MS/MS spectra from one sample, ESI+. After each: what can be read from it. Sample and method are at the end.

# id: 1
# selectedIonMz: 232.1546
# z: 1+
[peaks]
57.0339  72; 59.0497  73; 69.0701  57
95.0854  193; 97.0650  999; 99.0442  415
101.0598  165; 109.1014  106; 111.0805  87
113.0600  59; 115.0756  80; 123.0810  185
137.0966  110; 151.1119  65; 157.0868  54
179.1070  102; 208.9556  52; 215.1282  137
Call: Composition C11H22NO4+; not identified further. Estimated probability 1.00. Retention time: 3.1 min.
Annotated peaks: m/z 57.0339 C3H5O+; m/z 59.0497 C3H7O+; m/z 69.0701 C5H9+; m/z 95.0854 C7H11+; m/z 97.0650 C6H9O+; m/z 99.0442 C5H7O2+; m/z 101.0598 C5H9O2+; m/z 109.1014 C8H13+; m/z 111.0805 C7H11O+; m/z 113.0600 C6H9O2+; m/z 115.0756 C6H11O2+; m/z 123.0810 C8H11O+; m/z 137.0966 C9H13O+ (C2H9NO3 lost); m/z 151.1119 C10H15O+ (CH7NO3 lost); m/z 157.0868 C8H13O3+ (C3H9NO lost); m/z 179.1070 C11H15O2+ (2 H2O + NH3 lost); m/z 215.1282 C11H19O4+ (NH3 lost)

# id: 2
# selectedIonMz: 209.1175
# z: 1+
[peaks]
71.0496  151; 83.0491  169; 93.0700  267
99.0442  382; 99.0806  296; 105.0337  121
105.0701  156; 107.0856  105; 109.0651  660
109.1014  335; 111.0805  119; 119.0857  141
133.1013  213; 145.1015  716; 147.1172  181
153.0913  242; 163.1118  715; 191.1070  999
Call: Composition C12H17O3+; not identified further. Estimated probability 1.00. Retention time: 3.3 min.
Annotated peaks: m/z 71.0496 C4H7O+; m/z 83.0491 C5H7O+; m/z 93.0700 C7H9+; m/z 99.0442 C5H7O2+; m/z 99.0806 C6H11O+; m/z 105.0337 C7H5O+; m/z 105.0701 C8H9+; m/z 107.0856 C8H11+; m/z 109.0651 C7H9O+; m/z 109.1014 C8H13+; m/z 111.0805 C7H11O+ (C5H6O2 lost); m/z 119.0857 C9H11+ (C3H6O3 lost); m/z 133.1013 C10H13+ (C2H4O3 lost); m/z 145.1015 C11H13+ (CH2O2 + H2O lost); m/z 147.1172 C11H15+ (CH2O3 lost); m/z 153.0913 C9H13O2+ (C3H4O lost); m/z 163.1118 C11H15O+ (CH2O2 lost); m/z 191.1070 C12H15O2+ (H2O lost)

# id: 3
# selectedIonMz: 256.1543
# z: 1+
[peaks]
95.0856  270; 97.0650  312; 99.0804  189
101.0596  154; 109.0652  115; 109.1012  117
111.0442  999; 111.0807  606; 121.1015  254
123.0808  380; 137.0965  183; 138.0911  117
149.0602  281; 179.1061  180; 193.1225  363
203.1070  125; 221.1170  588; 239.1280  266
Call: Best ion formula, uncertain: C13H22NO4+. Another ion of the same compound would help confirm this. Estimated probability 0.84. Retention time: 3.3 min.
Annotated peaks: m/z 95.0856 C7H11+; m/z 97.0650 C6H9O+; m/z 99.0804 C6H11O+; m/z 101.0596 C5H9O2+; m/z 109.0652 C7H9O+; m/z 109.1012 C8H13+; m/z 111.0442 C6H7O2+; m/z 111.0807 C7H11O+; m/z 121.1015 C9H13+; m/z 123.0808 C8H11O+; m/z 137.0965 C9H13O+; m/z 179.1061 C11H15O2+ (C2H7NO2 lost); m/z 193.1225 C12H17O2+ (CH5NO2 lost); m/z 203.1070 C13H15O2+ (2 H2O + NH3 lost); m/z 221.1170 C13H17O3+ (H2O + NH3 lost); m/z 239.1280 C13H19O4+ (NH3 lost)

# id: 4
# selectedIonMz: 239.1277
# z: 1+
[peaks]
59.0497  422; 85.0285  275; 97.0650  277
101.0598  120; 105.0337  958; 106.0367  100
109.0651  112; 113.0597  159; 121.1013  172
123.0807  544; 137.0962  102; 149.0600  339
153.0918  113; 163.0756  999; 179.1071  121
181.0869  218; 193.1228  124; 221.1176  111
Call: Composition C13H19O4+; not identified further. Class: Benzene and substituted derivatives. Estimated probability 0.99. Retention time: 3.3 min.
Annotated peaks: m/z 59.0497 C3H7O+; m/z 85.0285 C4H5O2+; m/z 97.0650 C6H9O+; m/z 101.0598 C5H9O2+; m/z 105.0337 C7H5O+; m/z 109.0651 C7H9O+; m/z 113.0597 C6H9O2+; m/z 121.1013 C9H13+; m/z 123.0807 C8H11O+; m/z 137.0962 C9H13O+; m/z 149.0600 C9H9O2+ (C4H10O2 lost); m/z 153.0918 C9H13O2+ (C4H6O2 lost); m/z 163.0756 C10H11O2+ (C3H8O2 lost); m/z 179.1071 C11H15O2+ (C2H4O2 lost); m/z 181.0869 C10H13O3+ (C3H6O lost); m/z 193.1228 C12H17O2+ (CH2O2 lost); m/z 221.1176 C13H17O3+ (H2O lost)

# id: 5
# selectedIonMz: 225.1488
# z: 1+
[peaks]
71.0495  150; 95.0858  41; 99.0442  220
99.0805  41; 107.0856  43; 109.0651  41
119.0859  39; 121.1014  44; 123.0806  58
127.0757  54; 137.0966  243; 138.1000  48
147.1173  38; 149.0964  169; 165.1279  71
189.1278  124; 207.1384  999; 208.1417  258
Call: C13H21O3+; most likely C13H20O3 as [M+H]+. No structure assigned. Estimated probability 0.97. Retention time: 3.1 min.
Annotated peaks: m/z 71.0495 C4H7O+; m/z 95.0858 C7H11+; m/z 99.0442 C5H7O2+; m/z 99.0805 C6H11O+; m/z 107.0856 C8H11+; m/z 109.0651 C7H9O+; m/z 121.1014 C9H13+; m/z 123.0806 C8H11O+; m/z 127.0757 C7H11O2+ (C6H10O lost); m/z 137.0966 C9H13O+ (C4H8O2 lost); m/z 149.0964 C10H13O+ (C3H8O2 lost); m/z 165.1279 C11H17O+ (C2H4O2 lost); m/z 189.1278 C13H17O+ (2 H2O lost); m/z 207.1384 C13H19O2+ (H2O lost)

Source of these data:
Sample origin: Homo sapiens
MS platform: Q Exactive
Preparation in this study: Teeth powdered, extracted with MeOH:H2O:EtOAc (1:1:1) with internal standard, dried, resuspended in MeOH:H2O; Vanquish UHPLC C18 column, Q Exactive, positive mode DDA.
This injection: method: C18 LC-MS/MS positive mode DDA, Q Exactive; treatment: no bleaching (control); material: tooth crown (enamel and dentin)
Dataset: phase 3 300 human teeth samples
Tags: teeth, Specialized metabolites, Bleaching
